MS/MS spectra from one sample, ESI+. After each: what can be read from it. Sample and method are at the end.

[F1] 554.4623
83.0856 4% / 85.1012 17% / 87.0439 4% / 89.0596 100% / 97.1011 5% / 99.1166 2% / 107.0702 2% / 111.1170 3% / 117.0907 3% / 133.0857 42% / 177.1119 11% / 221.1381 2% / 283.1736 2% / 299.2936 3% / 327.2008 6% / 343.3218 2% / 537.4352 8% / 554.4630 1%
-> Ion C29H64NO8+, likely [M+NH4]+ of C29H60O8; structure open. Confidence 1.00. RT = 455 s.
Structure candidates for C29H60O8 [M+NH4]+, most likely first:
  CCCCCCCCCCCCCCCOCCOCCOCCOCCOCCOCCOCCO 0.48
  not listed 0.52
Annotated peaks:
  m/z 83.0856 C6H11+
  m/z 85.1012 C6H13+
  m/z 97.1011 C7H13+
  m/z 327.2008 C14H31O8+
  m/z 537.4352 C29H61O8+ loss of NH3
  m/z 554.4630 C29H64NO8+ (precursor)

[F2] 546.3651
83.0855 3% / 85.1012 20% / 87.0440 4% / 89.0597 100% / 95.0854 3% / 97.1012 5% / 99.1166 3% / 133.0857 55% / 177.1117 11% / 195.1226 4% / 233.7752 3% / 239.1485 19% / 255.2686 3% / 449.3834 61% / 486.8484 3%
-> Ion C25H56NO9S+, likely [M+NH4]+ of C25H52O9S; structure open. Confidence 0.91. RT = 444 s.
Structure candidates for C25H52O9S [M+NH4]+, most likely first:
  CCCCCCCCCCCCCCCOCCOCCOCCOCCOCCOS(=O)(=O)O 0.47
  not listed 0.53
Annotated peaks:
  m/z 85.1012 C6H13+
  m/z 89.0597 C4H9O2+
  m/z 97.1012 C7H13+
  m/z 133.0857 C6H13O3+
  m/z 177.1117 C8H17O4+
  m/z 239.1485 C10H23O6+
  m/z 449.3834 C25H53O6+ loss of H3NO3S

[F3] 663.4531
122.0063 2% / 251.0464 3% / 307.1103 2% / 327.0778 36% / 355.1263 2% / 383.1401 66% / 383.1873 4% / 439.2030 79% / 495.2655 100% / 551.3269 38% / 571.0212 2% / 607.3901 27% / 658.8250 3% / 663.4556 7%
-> Unknown. RT = 515 s

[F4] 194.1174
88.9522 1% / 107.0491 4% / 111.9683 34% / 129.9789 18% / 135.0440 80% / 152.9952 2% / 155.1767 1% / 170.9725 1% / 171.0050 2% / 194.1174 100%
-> Ion formula C11H16NO2+; adduct and structure open. Confidence 1.00. RT = 590 s.
Structure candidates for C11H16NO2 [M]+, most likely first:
  (4-carboxyphenyl)methyl-trimethylazanium, C[N+](C)(C)Cc1ccc(C(=O)O)cc1 0.32
  not listed 0.68
Annotated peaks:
  m/z 107.0491 C7H7O+ loss of C4H9NO
  m/z 135.0440 C8H7O2+ loss of C3H9N
  m/z 194.1174 C11H16NO2+ (precursor)

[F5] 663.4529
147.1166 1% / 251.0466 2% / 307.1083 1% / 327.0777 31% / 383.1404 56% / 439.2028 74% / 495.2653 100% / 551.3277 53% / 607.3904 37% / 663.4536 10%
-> Unknown. RT = 520 s

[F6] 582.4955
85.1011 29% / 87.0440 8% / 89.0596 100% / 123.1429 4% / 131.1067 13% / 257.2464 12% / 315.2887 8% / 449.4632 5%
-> Ion C31H68NO8+, likely [M+NH4]+ of C31H64O8; structure open. Class: Organooxygen compounds. Confidence 0.94. RT = 477 s.
Annotated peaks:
  m/z 85.1011 C6H13+
  m/z 87.0440 C4H7O2+
  m/z 131.1067 C7H15O2+
  m/z 257.2464 C16H33O2+
  m/z 315.2887 C19H39O3+

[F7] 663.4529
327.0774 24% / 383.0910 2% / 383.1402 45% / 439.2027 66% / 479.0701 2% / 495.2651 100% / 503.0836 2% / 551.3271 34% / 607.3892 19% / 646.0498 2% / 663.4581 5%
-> Unassigned. RT = 526 s

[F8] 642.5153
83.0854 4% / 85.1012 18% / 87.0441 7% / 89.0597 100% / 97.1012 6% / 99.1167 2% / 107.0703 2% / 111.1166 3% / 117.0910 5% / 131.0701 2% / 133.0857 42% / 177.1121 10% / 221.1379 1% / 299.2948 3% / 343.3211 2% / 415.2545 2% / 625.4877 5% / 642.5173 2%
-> Ion formula C33H72NO10+; adduct and structure open. Confidence 0.99. RT = 452 s.
Annotated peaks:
  m/z 83.0854 C6H11+
  m/z 85.1012 C6H13+
  m/z 87.0441 C4H7O2+
  m/z 89.0597 C4H9O2+
  m/z 97.1012 C7H13+
  m/z 117.0910 C6H13O2+
  m/z 133.0857 C6H13O3+
  m/z 177.1121 C8H17O4+
  m/z 625.4877 C33H69O10+ loss of NH3
  m/z 642.5173 C33H72NO10+ (precursor)

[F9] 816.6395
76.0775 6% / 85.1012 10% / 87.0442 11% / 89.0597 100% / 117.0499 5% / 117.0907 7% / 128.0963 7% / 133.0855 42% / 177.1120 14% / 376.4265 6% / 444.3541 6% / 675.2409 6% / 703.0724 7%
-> Ion C42H90NO13+, likely [M+NH4]+ of C42H86O13; structure open. Class: Organooxygen compounds. Confidence 0.93. RT = 498 s.
Structure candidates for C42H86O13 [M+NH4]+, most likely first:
  CCCCCCCCCCCCCCCCCCOCCOCCOCCOCCOCCOCCOCCOCCOCCOCCOCCOCCO 0.30
  not listed 0.70
Annotated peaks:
  m/z 85.1012 C6H13+
  m/z 87.0442 C4H7O2+
  m/z 89.0597 C4H9O2+
  m/z 117.0907 C6H13O2+
  m/z 133.0855 C6H13O3+
  m/z 177.1120 C8H17O4+

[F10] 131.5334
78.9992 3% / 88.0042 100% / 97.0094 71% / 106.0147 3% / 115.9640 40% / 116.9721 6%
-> No confident match or formula. RT = 566 s

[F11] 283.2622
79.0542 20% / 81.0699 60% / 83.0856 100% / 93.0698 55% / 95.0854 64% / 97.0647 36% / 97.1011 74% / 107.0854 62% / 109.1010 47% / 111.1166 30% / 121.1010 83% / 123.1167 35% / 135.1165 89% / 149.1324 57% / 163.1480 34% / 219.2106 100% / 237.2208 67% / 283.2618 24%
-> Tentative: FA 18:1 (C18H34O2, [M+H]+). RT = 437 s.
Annotated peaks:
  m/z 79.0542 C6H7+
  m/z 81.0699 C6H9+
  m/z 83.0856 C6H11+
  m/z 93.0698 C7H9+
  m/z 95.0854 C7H11+
  m/z 97.0647 C6H9O+
  m/z 97.1011 C7H13+
  m/z 107.0854 C8H11+
  m/z 109.1010 C8H13+
  m/z 111.1166 C8H15+
  m/z 121.1010 C9H13+
  m/z 123.1167 C9H15+
  m/z 135.1165 C10H15+
  m/z 149.1324 C11H17+
  m/z 219.2106 C16H27+ loss of C2H8O2
  m/z 283.2618 C18H35O2+ (precursor)

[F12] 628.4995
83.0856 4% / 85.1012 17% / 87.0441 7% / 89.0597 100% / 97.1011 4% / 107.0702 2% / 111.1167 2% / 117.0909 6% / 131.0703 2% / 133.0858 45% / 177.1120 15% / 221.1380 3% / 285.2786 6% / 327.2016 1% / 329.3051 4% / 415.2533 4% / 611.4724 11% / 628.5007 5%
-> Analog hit: Polidocanol | CCCCCCCCCCCCOCCOCCOCCOCCOCCOCCOCCOCCOCCO | [M+NH4]+ | delta +28.0313 | +C2H4. 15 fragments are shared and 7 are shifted. So [M+NH4]+ of C32H66O10. Likely change: C2H4 more (chain two carbons longer, or two methyls). Treat the relationship as a lead only. RT = 432 s.
Annotated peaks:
  m/z 83.0856 C6H11+
  m/z 85.1012 C6H13+
  m/z 87.0441 C4H7O2+
  m/z 89.0597 C4H9O2+
  m/z 97.1011 C7H13+
  m/z 107.0702 C4H11O3+
  m/z 111.1167 C8H15+
  m/z 117.0909 C6H13O2+
  m/z 131.0703 C6H11O3+
  m/z 133.0858 C6H13O3+
  m/z 177.1120 C8H17O4+
  m/z 221.1380 C10H21O5+
  m/z 285.2786 C18H37O2+
  m/z 327.2016 C14H31O8+
  m/z 329.3051 C20H41O3+
  m/z 415.2533 C18H39O10+
  m/z 611.4724 C32H67O10+ loss of NH3
  m/z 628.5007 C32H70NO10+ (precursor)

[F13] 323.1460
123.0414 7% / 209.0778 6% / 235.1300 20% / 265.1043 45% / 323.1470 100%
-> Ion C15H24NaO6+, likely [M+Na]+ of C15H24O6; structure open. Confidence 0.98. RT = 499 s.
Structure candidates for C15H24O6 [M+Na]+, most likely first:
  C=CCOC1C(C2COC(C)(C)O2)OC2OC(C)(C)OC21 0.06
  C=CCC1(O)C(C2COC(C)(C)O2)OC2OC(C)(C)OC21 0.06
  C=CC1(O)C2OC(C)(C)OC2OC1(C)C1COC(C)(C)O1 0.03
  not listed 0.85
Annotated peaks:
  m/z 123.0414 C5H8NaO2+
  m/z 209.0778 C9H14NaO4+
  m/z 235.1300 C12H20NaO3+ loss of C3H4O3
  m/z 265.1043 C12H18NaO5+ loss of C3H6O
  m/z 323.1470 C15H24NaO6+ (precursor)

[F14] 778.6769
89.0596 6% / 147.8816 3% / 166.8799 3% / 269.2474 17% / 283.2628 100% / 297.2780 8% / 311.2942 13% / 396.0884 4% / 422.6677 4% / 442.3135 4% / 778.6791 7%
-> Unassigned. RT = 525 s

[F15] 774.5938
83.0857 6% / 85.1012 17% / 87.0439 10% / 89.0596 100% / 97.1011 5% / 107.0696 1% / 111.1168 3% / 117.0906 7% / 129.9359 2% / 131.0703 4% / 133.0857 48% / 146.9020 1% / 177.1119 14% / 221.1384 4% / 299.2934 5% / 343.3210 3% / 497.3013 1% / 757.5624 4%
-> Ion C39H84NO13+, likely [M+NH4]+ of C39H80O13; structure open. Confidence 0.99. RT = 448 s.
Structure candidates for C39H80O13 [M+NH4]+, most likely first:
  CCCCCCCCCCCCCCCOCCOCCOCCOCCOCCOCCOCCOCCOCCOCCOCCOCCO 0.49
  not listed 0.51
Annotated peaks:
  m/z 83.0857 C6H11+
  m/z 85.1012 C6H13+
  m/z 87.0439 C4H7O2+
  m/z 89.0596 C4H9O2+
  m/z 97.1011 C7H13+
  m/z 117.0906 C6H13O2+
  m/z 131.0703 C6H11O3+
  m/z 133.0857 C6H13O3+
  m/z 177.1119 C8H17O4+
  m/z 299.2934 C19H39O2+

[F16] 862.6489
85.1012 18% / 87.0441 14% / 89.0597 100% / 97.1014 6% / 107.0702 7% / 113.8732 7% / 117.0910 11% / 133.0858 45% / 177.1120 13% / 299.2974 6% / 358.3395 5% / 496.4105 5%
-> Ion C43H92NO15+, likely [M+NH4]+ of C43H88O15; structure open. Confidence 0.94. RT = 445 s.
Structure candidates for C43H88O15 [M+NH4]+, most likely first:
  CCCCCCCCCCCCCCCOCCOCCOCCOCCOCCOCCOCCOCCOCCOCCOCCOCCOCCOCCO 0.30
  not listed 0.70
Annotated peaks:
  m/z 85.1012 C6H13+
  m/z 87.0441 C4H7O2+
  m/z 89.0597 C4H9O2+
  m/z 97.1014 C7H13+
  m/z 107.0702 C4H11O3+
  m/z 117.0910 C6H13O2+
  m/z 133.0858 C6H13O3+
  m/z 177.1120 C8H17O4+

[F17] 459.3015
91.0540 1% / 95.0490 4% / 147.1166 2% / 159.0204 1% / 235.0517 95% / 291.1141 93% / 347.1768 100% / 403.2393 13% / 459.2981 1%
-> Ion C28H44O3P+, likely [M+H]+ of C28H43O3P; structure open. Class: Benzene and substituted derivatives. Confidence 0.90. RT = 501 s.
Structure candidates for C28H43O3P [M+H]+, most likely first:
  bis(2,4-ditert-butylphenyl) hydrogen phosphite, CC(C)(C)c1ccc(OP(O)Oc2ccc(C(C)(C)C)cc2C(C)(C)C)c(C(C)(C)C)c1 0.49
  bis(3,5-ditert-butylphenyl) hydrogen phosphite, CC(C)(C)c1cc(OP(O)Oc2cc(C(C)(C)C)cc(C(C)(C)C)c2)cc(C(C)(C)C)c1 0.03
  bis(3,4-ditert-butylphenyl) hydrogen phosphite, CC(C)(C)c1ccc(OP(O)Oc2ccc(C(C)(C)C)c(C(C)(C)C)c2)cc1C(C)(C)C 0.03
  not listed 0.45
Annotated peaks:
  m/z 235.0517 C12H12O3P+
  m/z 291.1141 C16H20O3P+
  m/z 347.1768 C20H28O3P+
  m/z 403.2393 C24H36O3P+ loss of C4H8
  m/z 459.2981 C28H44O3P+ (precursor)

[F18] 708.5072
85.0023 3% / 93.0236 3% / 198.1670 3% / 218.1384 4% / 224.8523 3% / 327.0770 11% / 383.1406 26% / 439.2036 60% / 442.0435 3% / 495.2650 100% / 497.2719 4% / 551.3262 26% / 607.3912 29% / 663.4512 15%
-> Unknown. RT = 518 s

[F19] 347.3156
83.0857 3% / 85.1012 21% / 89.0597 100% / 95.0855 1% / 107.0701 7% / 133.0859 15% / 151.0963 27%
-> Ion C20H43O4+, likely [M+H]+ of C20H42O4; structure open. Confidence 0.99. RT = 441 s.
Structure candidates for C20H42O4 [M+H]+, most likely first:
  2-[2-(2-tetradecoxyethoxy)ethoxy]ethanol, CCCCCCCCCCCCCCOCCOCCOCCO 0.59
  not listed 0.41
Annotated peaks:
  m/z 85.1012 C6H13+
  m/z 107.0701 C4H11O3+
  m/z 151.0963 C6H15O4+

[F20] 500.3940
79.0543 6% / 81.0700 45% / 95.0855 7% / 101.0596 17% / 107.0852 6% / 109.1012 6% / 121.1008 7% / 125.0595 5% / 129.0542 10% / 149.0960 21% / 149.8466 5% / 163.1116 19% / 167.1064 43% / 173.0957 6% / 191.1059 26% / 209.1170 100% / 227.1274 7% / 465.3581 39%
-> Ion C28H54NO6+, likely [M+NH4]+ of C28H50O6; structure open. Confidence 0.98. RT = 479 s.
Annotated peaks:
  m/z 79.0543 C6H7+
  m/z 81.0700 C6H9+
  m/z 95.0855 C7H11+
  m/z 101.0596 C5H9O2+
  m/z 107.0852 C8H11+
  m/z 109.1012 C8H13+
  m/z 121.1008 C9H13+
  m/z 125.0595 C7H9O2+
  m/z 129.0542 C6H9O3+
  m/z 149.0960 C10H13O+
  m/z 163.1116 C11H15O+
  m/z 167.1064 C10H15O2+
  m/z 173.0957 C12H13O+
  m/z 191.1059 C12H15O2+
  m/z 209.1170 C12H17O3+
  m/z 227.1274 C12H19O4+
  m/z 465.3581 C28H49O5+ loss of H2O + NH3

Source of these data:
Study organism: Homo sapiens
Acquired on: Q Exactive
Preparation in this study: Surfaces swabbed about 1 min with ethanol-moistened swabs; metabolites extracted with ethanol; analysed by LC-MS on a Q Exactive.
Title: Homechem LCMS data
